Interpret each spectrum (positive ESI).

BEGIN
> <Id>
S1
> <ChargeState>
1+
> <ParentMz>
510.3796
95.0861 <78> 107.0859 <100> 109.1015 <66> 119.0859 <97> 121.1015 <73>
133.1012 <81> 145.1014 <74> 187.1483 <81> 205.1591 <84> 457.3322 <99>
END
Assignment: C29H52NO6+; most likely C29H48O6 as [M+NH4]+. No structure assigned. (p = 0.92). CE 27.5.
Peaks:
  m/z 457.3322 C29H45O4+ (2 H2O + NH3 lost)
  m/z 205.1591 C14H21O+
  m/z 187.1483 C14H19+
  m/z 145.1014 C11H13+
  m/z 133.1012 C10H13+
  m/z 121.1015 C9H13+
  m/z 119.0859 C9H11+
  m/z 109.1015 C8H13+
  m/z 107.0859 C8H11+
  m/z 95.0861 C7H11+

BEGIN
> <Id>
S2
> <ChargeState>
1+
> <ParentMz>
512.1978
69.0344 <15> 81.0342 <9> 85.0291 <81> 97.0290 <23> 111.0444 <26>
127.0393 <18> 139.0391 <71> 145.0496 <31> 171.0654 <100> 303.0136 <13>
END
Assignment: C20H34NO14+; most likely C20H30O14 as [M+NH4]+. No structure assigned. Class: Organooxygen compounds. (p = 0.96). CE 27.5.
Peaks:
  m/z 171.0654 C8H11O4+
  m/z 145.0496 C6H9O4+
  m/z 139.0391 C7H7O3+
  m/z 127.0393 C6H7O3+
  m/z 111.0444 C6H7O2+
  m/z 97.0290 C5H5O2+
  m/z 85.0291 C4H5O2+
  m/z 81.0342 C5H5O+
  m/z 69.0344 C4H5O+

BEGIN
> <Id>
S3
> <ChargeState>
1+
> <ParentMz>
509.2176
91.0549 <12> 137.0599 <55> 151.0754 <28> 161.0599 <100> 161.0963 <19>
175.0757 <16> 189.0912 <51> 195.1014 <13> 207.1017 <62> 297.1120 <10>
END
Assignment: The ion is C29H33O8+. (p = 0.94). CE 27.5.
Peaks:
  m/z 297.1120 C18H17O4+
  m/z 207.1017 C12H15O3+
  m/z 195.1014 C11H15O3+
  m/z 189.0912 C12H13O2+
  m/z 175.0757 C11H11O2+
  m/z 161.0963 C11H13O+
  m/z 161.0599 C10H9O2+
  m/z 151.0754 C9H11O2+
  m/z 137.0599 C8H9O2+
  m/z 91.0549 C7H7+

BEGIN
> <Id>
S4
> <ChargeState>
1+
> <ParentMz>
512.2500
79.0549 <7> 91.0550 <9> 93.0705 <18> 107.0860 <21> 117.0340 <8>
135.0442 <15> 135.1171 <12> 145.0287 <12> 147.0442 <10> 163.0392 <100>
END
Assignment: C25H38NO10+; most likely C25H34O10 as [M+NH4]+. No structure assigned. (p = 0.99). CE 27.5.
Peaks:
  m/z 163.0392 C9H7O3+
  m/z 147.0442 C9H7O2+
  m/z 145.0287 C9H5O2+
  m/z 135.1171 C10H15+
  m/z 135.0442 C8H7O2+
  m/z 117.0340 C8H5O+
  m/z 107.0860 C8H11+
  m/z 93.0705 C7H9+
  m/z 91.0550 C7H7+
  m/z 79.0549 C6H7+

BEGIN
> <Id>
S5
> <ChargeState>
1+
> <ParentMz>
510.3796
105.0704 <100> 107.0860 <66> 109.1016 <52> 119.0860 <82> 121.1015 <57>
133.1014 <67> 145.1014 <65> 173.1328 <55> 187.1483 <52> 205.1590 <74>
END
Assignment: C29H52NO6+; most likely C29H48O6 as [M+NH4]+. No structure assigned. (p = 0.92). CE 27.5.
Peaks:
  m/z 205.1590 C14H21O+
  m/z 187.1483 C14H19+
  m/z 173.1328 C13H17+
  m/z 145.1014 C11H13+
  m/z 133.1014 C10H13+
  m/z 121.1015 C9H13+
  m/z 119.0860 C9H11+
  m/z 109.1016 C8H13+
  m/z 107.0860 C8H11+
  m/z 105.0704 C8H9+

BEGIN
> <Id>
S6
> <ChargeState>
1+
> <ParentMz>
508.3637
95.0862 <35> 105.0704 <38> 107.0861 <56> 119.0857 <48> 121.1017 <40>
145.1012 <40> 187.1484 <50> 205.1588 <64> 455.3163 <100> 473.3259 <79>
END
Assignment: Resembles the [M+NH4]+ spectrum of alisol A 24-acetate (CC(=O)OC(C(O)CC(C)C1=C2CC(O)C3C4(C)CCC(=O)C(C)(C)C4CCC3(C)C2(C)CC1)C(C)(C)O, m/z 550.4102); the precursor differs by -C3H6. Ion C29H50NO6+, neutral C29H46O6. Treat the relationship as a lead only. CE 27.5.
Peaks:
  m/z 473.3259 C29H45O5+ (H2O + NH3 lost)
  m/z 455.3163 C29H43O4+ (2 H2O + NH3 lost)
  m/z 205.1588 C14H21O+
  m/z 187.1484 C14H19+
  m/z 145.1012 C11H13+
  m/z 121.1017 C9H13+
  m/z 119.0857 C9H11+
  m/z 107.0861 C8H11+
  m/z 105.0704 C8H9+
  m/z 95.0862 C7H11+

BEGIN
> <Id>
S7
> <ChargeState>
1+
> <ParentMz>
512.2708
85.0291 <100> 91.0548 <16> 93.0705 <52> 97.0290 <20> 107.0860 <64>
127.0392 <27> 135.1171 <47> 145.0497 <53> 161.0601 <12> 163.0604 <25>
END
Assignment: C22H42NO12+; most likely C22H38O12 as [M+NH4]+. No structure assigned. (p = 0.98). CE 27.5.
Peaks:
  m/z 163.0604 C6H11O5+
  m/z 161.0601 C10H9O2+
  m/z 145.0497 C6H9O4+
  m/z 135.1171 C10H15+
  m/z 127.0392 C6H7O3+
  m/z 107.0860 C8H11+
  m/z 97.0290 C5H5O2+
  m/z 93.0705 C7H9+
  m/z 91.0548 C7H7+
  m/z 85.0291 C4H5O2+

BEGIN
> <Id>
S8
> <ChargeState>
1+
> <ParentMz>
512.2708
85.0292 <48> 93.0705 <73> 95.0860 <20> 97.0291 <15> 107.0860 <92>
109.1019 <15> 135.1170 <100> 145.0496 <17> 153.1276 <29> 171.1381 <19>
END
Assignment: C22H42NO12+; most likely C22H38O12 as [M+NH4]+. No structure assigned. Class: Prenol lipids. (p = 0.97). CE 27.5.
Peaks:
  m/z 171.1381 C10H19O2+
  m/z 153.1276 C10H17O+
  m/z 145.0496 C6H9O4+
  m/z 135.1170 C10H15+
  m/z 109.1019 C8H13+
  m/z 107.0860 C8H11+
  m/z 97.0291 C5H5O2+
  m/z 95.0860 C7H11+
  m/z 93.0705 C7H9+
  m/z 85.0292 C4H5O2+

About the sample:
Organism listed for the study: Rosa multiflora
Acquired on: Q Exactive
Study: Reference metabolome of Rosa multiflora, several tissues, redundant spectra removed
